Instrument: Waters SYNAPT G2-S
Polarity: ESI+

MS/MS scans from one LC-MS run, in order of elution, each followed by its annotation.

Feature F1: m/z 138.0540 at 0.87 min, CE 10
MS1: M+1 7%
strong (>30%): 138.054 [C7H8NO2+ precursor]
medium (5-30%): 92.049 [C6H6N+ (loss of CH2O2)] 94.066 [C6H8N+ (loss of CO2)]
weak (<5%): 65.039 [C5H5+ (loss of C2H3NO2)] 73.069 110.060 [C6H8NO+ (loss of CO)]
-> The ion is C7H8NO2+.

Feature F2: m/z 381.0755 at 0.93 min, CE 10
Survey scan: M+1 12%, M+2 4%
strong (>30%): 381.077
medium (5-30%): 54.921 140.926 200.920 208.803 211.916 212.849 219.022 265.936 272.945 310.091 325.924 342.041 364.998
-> Unknown.

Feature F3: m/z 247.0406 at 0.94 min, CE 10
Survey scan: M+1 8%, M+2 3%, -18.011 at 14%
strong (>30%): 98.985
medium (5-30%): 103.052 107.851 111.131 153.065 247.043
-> Unknown.

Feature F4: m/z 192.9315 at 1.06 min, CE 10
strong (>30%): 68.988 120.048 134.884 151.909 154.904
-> No confident match or formula.

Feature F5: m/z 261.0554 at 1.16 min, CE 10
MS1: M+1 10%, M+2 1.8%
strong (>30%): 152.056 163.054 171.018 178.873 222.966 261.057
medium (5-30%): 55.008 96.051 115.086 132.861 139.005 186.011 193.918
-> No confident match or formula.

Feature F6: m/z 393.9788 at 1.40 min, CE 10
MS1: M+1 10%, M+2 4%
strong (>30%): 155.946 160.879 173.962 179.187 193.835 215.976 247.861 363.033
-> Unassigned.

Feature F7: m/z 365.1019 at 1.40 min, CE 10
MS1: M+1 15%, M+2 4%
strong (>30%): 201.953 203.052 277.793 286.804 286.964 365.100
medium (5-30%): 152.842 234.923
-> No annotation.

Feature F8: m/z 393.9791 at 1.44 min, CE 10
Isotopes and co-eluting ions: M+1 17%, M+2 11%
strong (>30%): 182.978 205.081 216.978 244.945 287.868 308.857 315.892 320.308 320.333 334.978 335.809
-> Not annotated.

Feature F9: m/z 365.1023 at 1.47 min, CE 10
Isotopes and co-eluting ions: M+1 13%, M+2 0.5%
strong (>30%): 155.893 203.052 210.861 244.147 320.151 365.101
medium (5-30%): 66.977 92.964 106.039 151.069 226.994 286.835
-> No annotation.

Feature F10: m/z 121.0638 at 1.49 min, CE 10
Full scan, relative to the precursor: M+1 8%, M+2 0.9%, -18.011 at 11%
strong (>30%): 77.039 [C6H5+ (loss of C2H4O)] 91.053 [C7H7+ (loss of CH2O)] 93.066 103.051 109.878 121.064 [C8H9O+ precursor]
-> The ion is C8H9O+.

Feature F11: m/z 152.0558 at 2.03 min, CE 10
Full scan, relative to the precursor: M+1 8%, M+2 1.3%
strong (>30%): 109.936 113.962 135.030 [C5H3N4O+ (loss of NH3)] 152.057 [C5H6N5O+ precursor]
-> The ion is C5H6N5O+.

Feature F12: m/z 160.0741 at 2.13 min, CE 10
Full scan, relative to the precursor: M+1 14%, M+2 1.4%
strong (>30%): 77.038 [C6H5+ (loss of C4H5NO)] 103.052 106.066 108.052 117.057 [C8H7N+•] 131.050 [C9H7O+ (loss of CH3N)] 133.064 [C9H9O+ (loss of HCN)] 134.059 [C8H8NO+ (loss of C2H2)] 145.052 [C9H7NO+•] 160.075 [C10H10NO+ precursor]
medium (5-30%): 106.120 109.136
-> The ion is C10H10NO+.

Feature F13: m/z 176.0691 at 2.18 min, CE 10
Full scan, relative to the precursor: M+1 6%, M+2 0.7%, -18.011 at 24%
strong (>30%): 130.064 [C9H8N+ (loss of CH2O2)]
medium (5-30%): 79.891 103.053 [C8H7+ (loss of C2H3NO2)] 131.145 136.929 156.042 158.059 [C10H8NO+ (loss of H2O)] 159.064
-> Ion C10H10NO2+, likely [M+H]+ of C10H9NO2; structure open.

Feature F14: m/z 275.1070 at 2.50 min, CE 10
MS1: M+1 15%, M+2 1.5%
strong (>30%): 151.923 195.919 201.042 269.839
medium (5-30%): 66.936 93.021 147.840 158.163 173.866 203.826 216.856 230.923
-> Not annotated.

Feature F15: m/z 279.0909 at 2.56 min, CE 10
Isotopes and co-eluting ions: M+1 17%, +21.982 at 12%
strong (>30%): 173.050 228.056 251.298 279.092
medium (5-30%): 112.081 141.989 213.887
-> Unknown.

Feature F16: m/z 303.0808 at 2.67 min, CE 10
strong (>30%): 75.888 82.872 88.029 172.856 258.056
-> No confident match or formula.

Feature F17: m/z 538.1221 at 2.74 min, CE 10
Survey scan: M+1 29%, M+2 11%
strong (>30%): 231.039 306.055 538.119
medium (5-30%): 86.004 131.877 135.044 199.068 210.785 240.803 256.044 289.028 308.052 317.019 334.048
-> Unknown.

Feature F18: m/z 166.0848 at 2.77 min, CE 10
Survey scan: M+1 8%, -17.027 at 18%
strong (>30%): 119.073 [C8H9N+•] 120.080 [C8H10N+ (loss of CH2O2)]
medium (5-30%): 77.038 [C6H5+ (loss of C3H7NO2)] 82.979 93.068 96.961 110.020 110.107 121.085 127.845 137.031
-> Ion C9H12NO2+, likely [M+H]+ of C9H11NO2; structure open.
Structure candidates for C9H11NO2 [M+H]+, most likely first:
  Phenylalanine, NC(Cc1ccccc1)C(=O)O, p=11%
  something else, p=89%

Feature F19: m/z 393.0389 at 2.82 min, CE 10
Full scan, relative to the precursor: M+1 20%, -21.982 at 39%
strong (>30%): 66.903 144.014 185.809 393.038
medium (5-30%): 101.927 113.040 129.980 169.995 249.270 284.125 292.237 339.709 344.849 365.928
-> Unassigned.

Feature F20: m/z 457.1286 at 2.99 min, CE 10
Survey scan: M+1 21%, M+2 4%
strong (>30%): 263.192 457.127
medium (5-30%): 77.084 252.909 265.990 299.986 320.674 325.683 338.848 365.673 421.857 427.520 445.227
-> No annotation.
